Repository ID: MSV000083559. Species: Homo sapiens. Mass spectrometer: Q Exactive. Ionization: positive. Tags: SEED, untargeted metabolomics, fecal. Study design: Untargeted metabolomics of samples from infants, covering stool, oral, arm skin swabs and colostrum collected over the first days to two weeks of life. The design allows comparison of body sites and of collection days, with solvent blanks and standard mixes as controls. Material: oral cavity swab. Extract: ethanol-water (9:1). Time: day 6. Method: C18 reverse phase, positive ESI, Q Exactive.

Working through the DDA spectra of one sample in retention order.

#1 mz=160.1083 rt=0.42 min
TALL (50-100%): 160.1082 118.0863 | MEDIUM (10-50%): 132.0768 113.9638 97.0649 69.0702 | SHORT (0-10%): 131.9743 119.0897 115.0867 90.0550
Likely formula C6H13N3O2 ([M+H]+, ion C6H14N3O2+). Estimated probability 0.93.
Peaks:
  m/z 160.1082 C6H14N3O2+ (precursor)
  m/z 132.0768 C4H10N3O2+
  m/z 118.0863 C5H12NO2+
  m/z 115.0867 C5H11N2O+
  m/z 90.0550 C3H8NO2+
  m/z 69.0702 C5H9+
Possible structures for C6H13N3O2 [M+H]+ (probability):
  ethyl 2-[carbamimidoyl(methyl)amino]acetate, CCOC(=O)CN(C)C(=N)N 0.42
  other 0.58

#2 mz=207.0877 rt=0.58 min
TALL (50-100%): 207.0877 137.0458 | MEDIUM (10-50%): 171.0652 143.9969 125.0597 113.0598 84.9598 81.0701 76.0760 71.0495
Likely formula C9H10N4O2 ([M+H]+, ion C9H11N4O2+). Estimated probability 0.94.
Peaks:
  m/z 207.0877 C9H11N4O2+ (precursor)
  m/z 137.0458 C5H5N4O+
  m/z 125.0597 C7H9O2+
  m/z 113.0598 C6H9O2+
  m/z 81.0701 C6H9+
  m/z 71.0495 C4H7O+

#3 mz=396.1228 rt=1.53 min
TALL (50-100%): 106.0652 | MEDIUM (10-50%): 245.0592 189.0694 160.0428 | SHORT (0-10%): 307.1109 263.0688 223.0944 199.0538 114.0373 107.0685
Likely formula C17H21N3O6S ([M+H]+, ion C17H22N3O6S+). Class: Carboxylic acids and derivatives. Estimated probability 0.99.
Peaks:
  m/z 307.1109 C15H19N2O3S+
  m/z 263.0688 C9H15N2O5S+
  m/z 245.0592 C9H13N2O4S+
  m/z 160.0428 C6H10NO2S+
  m/z 114.0373 C5H8NS+
  m/z 106.0652 C7H8N+
Possible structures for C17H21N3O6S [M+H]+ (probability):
  CC1(C)SC(C(NC(=O)C(N)c2ccccc2)C(=O)O)N(C=O)C1C(=O)O 0.30
  CC1(C)SC(C(NC(=O)C(NC=O)c2ccccc2)C(=O)O)NC1C(=O)O (in silico) 0.06
  other 0.64

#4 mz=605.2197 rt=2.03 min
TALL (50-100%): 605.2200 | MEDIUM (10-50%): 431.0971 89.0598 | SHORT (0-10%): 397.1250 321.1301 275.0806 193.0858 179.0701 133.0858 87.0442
Likely formula C28H38O13 ([M+Na]+, ion C28H38NaO13+). Estimated probability 0.92.
Peaks:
  m/z 605.2200 C28H38NaO13+ (precursor)
  m/z 431.0971 C19H20NaO10+
  m/z 397.1250 C20H22NaO7+
  m/z 321.1301 C15H22NaO6+
  m/z 193.0858 C11H13O3+
  m/z 179.0701 C10H11O3+
  m/z 133.0858 C6H13O3+
  m/z 89.0598 C4H9O2+
  m/z 87.0442 C4H7O2+
Possible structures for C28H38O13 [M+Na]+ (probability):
  Lyoniresinol 9'-glucoside, COc1cc(C2c3c(cc(OC)c(O)c3OC)CC(CO)C2COC2OC(CO)C(O)C(O)C2O)cc(OC)c1O 0.46
  Lyoniresinol 9-glucoside, COc1cc(C2c3c(cc(OC)c(O)c3OC)CC(COC3OC(CO)C(O)C(O)C3O)C2CO)cc(OC)c1O 0.06
  COc1cc(C2c3c(cc(OC)c(O)c3OC)CC(CO)C2C2(OC)OC(CO)C(O)C(O)C2O)cc(OC)c1O 0.04
  other 0.44

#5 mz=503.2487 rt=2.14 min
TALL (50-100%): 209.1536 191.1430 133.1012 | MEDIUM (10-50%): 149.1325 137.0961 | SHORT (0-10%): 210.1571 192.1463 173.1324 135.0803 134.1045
Ion formula C24H39O11+; adduct and structure open. Class: Fatty Acyls. Estimated probability 1.00.
Peaks:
  m/z 209.1536 C13H21O2+
  m/z 191.1430 C13H19O+
  m/z 173.1324 C13H17+
  m/z 149.1325 C11H17+
  m/z 137.0961 C9H13O+
  m/z 135.0803 C9H11O+
  m/z 133.1012 C10H13+

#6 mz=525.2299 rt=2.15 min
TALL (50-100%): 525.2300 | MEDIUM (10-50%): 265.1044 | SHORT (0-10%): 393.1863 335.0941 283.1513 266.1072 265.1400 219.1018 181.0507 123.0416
Likely formula C24H38O11 ([M+Na]+, ion C24H38NaO11+). Estimated probability 0.95.
Peaks:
  m/z 525.2300 C24H38NaO11+ (precursor)
  m/z 393.1863 C19H30NaO7+
  m/z 335.0941 C11H20NaO10+
  m/z 283.1513 C13H24NaO5+
  m/z 265.1400 C13H22NaO4+
  m/z 265.1044 C12H18NaO5+
  m/z 219.1018 C13H15O3+
  m/z 181.0507 C9H9O4+
  m/z 123.0416 C5H8NaO2+
Possible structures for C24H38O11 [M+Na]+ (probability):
  Eriojaposide A, CC1=CC(=O)CC(C)(C)C1C=CC(C)OC1OC(COC2OCC(O)C(O)C2O)C(O)C(O)C1O 0.07
  CC(=O)C=CC1=C(C)CC(OC2OC(COC3OCC(O)(CO)C3O)C(O)C(O)C2O)CC1(C)C 0.03
  other 0.90

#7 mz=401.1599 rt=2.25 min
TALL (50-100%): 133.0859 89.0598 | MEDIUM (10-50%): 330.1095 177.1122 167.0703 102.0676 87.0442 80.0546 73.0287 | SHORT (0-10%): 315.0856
Likely formula C22H24O7 ([M+H]+, ion C22H25O7+). Estimated probability 0.75.
Peaks:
  m/z 330.1095 C18H18O6+•
  m/z 315.0856 C17H15O6+
  m/z 177.1122 C8H17O4+
  m/z 167.0703 C9H11O3+
  m/z 133.0859 C6H13O3+
  m/z 89.0598 C4H9O2+
  m/z 87.0442 C4H7O2+
  m/z 73.0287 C3H5O2+

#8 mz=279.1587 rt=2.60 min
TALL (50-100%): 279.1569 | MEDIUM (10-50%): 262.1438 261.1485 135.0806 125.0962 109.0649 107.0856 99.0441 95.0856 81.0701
Ion formula C16H23O4+; adduct and structure open. Estimated probability 0.99.
Peaks:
  m/z 279.1569 C16H23O4+ (precursor)
  m/z 261.1485 C16H21O3+
  m/z 135.0806 C9H11O+
  m/z 125.0962 C8H13O+
  m/z 109.0649 C7H9O+
  m/z 107.0856 C8H11+
  m/z 99.0441 C5H7O2+
  m/z 95.0856 C7H11+
  m/z 81.0701 C6H9+

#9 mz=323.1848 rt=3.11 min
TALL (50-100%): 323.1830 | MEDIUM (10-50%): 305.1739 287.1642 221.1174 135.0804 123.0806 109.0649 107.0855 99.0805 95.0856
Ion formula probably C18H27O5+. Estimated probability 0.73.
Peaks:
  m/z 323.1830 C18H27O5+ (precursor)
  m/z 305.1739 C18H25O4+
  m/z 287.1642 C18H23O3+
  m/z 221.1174 C13H17O3+
  m/z 135.0804 C9H11O+
  m/z 123.0806 C8H11O+
  m/z 109.0649 C7H9O+
  m/z 107.0855 C8H11+
  m/z 99.0805 C6H11O+
  m/z 95.0856 C7H11+

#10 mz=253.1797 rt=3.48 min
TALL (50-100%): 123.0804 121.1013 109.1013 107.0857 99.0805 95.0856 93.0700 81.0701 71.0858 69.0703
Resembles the [M+H]+ spectrum of FA 18:3;O (m/z 295.2268); the precursor differs by -C3H6. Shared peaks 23, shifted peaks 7. So [M+H]+ of C15H24O3. Treat the relationship as a lead only.
Peaks:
  m/z 123.0804 C8H11O+
  m/z 121.1013 C9H13+
  m/z 109.1013 C8H13+
  m/z 107.0857 C8H11+
  m/z 99.0805 C6H11O+
  m/z 95.0856 C7H11+
  m/z 93.0700 C7H9+
  m/z 81.0701 C6H9+
  m/z 71.0858 C5H11+
  m/z 69.0703 C5H9+

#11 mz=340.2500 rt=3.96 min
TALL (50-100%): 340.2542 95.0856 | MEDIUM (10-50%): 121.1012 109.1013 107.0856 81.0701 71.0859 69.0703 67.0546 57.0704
Ion formula C19H34NO4+; adduct and structure open. Another ion of the same compound would help confirm this. Estimated probability 0.91.
Peaks:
  m/z 121.1012 C9H13+
  m/z 109.1013 C8H13+
  m/z 107.0856 C8H11+
  m/z 95.0856 C7H11+
  m/z 81.0701 C6H9+
  m/z 71.0859 C5H11+
  m/z 69.0703 C5H9+
  m/z 67.0546 C5H7+
  m/z 57.0704 C4H9+

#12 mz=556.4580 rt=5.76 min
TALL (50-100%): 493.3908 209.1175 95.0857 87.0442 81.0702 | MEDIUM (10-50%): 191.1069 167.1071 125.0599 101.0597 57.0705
Ion formula C32H62NO6+; adduct and structure open. Estimated probability 0.95.
Peaks:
  m/z 493.3908 C30H53O5+
  m/z 209.1175 C12H17O3+
  m/z 191.1069 C12H15O2+
  m/z 167.1071 C10H15O2+
  m/z 125.0599 C7H9O2+
  m/z 101.0597 C5H9O2+
  m/z 95.0857 C7H11+
  m/z 87.0442 C4H7O2+
  m/z 81.0702 C6H9+
  m/z 57.0705 C4H9+

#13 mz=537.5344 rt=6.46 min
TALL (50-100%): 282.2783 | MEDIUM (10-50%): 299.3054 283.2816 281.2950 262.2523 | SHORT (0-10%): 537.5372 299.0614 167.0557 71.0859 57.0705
Likely formula C34H68N2O2 ([M+H]+, ion C34H69N2O2+). Estimated probability 0.97.
Peaks:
  m/z 537.5372 C34H69N2O2+ (precursor)
  m/z 299.3054 C18H39N2O+
  m/z 282.2783 C18H36NO+
  m/z 281.2950 C18H37N2+
  m/z 262.2523 C18H32N+
Possible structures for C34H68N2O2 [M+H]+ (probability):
  N-[2-(hexadecanoylamino)ethyl]hexadecanamide, CCCCCCCCCCCCCCCC(=O)NCCNC(=O)CCCCCCCCCCCCCCC 0.45
  2-hexyl-N-[2-(2-hexyldecanoylamino)ethyl]decanamide, CCCCCCCCC(CCCCCC)C(=O)NCCNC(=O)C(CCCCCC)CCCCCCCC 0.04
  other 0.51
